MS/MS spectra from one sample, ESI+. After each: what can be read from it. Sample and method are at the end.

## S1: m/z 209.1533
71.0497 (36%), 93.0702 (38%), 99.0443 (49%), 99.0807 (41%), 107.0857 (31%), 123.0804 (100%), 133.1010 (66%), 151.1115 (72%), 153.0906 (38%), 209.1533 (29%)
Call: Ion formula C13H21O2+; adduct and structure open. Observed at 2.7 min.
Peak assignments: 71.0497: C4H7O+; 93.0702: C7H9+; 99.0443: C5H7O2+; 99.0807: C6H11O+; 107.0857: C8H11+; 123.0804: C8H11O+ (loss of C5H10O); 133.1010: C10H13+ (loss of C3H8O2); 151.1115: C10H15O+ (loss of C3H6O); 153.0906: C9H13O2+ (loss of C4H8); 209.1533: C13H21O2+ precursor

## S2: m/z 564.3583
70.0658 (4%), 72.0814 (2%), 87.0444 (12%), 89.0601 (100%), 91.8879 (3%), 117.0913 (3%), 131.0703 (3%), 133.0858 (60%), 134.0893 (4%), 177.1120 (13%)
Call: Level 3: C24H50O13 | [M+NH4]+ | dodecaethylene glycol or isomer | OCCOCCOCCOCCOCCOCCOCCOCCOCCOCCOCCOCCO. Compound class: Organooxygen compounds. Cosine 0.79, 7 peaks. Observed at 2.7 min.
Peak assignments: 87.0444: C4H7O2+; 89.0601: C4H9O2+; 117.0913: C6H13O2+; 131.0703: C6H11O3+; 133.0858: C6H13O3+; 177.1120: C8H17O4+

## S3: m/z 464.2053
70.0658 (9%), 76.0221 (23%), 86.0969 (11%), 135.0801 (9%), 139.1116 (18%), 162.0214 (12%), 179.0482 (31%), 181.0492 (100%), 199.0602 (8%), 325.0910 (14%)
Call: C19H34N3O8S+; most likely C19H33N3O8S as [M+H]+. No structure assigned. Class: Carboxylic acids and derivatives. Observed at 2.8 min.
Candidates for C19H33N3O8S [M+H]+, with the chance of each: GSHNA, CCCCCC1OC(O)CC1SCC(NC(=O)CCC(N)C(=O)O)C(=O)NCC(=O)O 18%; 4-hydroxynonenal glutathione, CCCCCC(O)C(CC=O)SCC(NC(=O)CCC(N)C(=O)O)C(=O)NCC(=O)O 15%; none of these 67%
Peak assignments: 70.0658: C4H8N+; 76.0221: C2H6NS+; 86.0969: C5H12N+; 135.0801: C9H11O+; 139.1116: C9H15O+; 179.0482: C5H11N2O3S+; 181.0492: C9H9O4+; 199.0602: C9H11O5+

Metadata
Sample origin: Homo sapiens
Instrument: Q Exactive
Study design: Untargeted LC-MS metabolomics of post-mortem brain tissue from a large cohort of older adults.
Sample: material: brain tissue
Study: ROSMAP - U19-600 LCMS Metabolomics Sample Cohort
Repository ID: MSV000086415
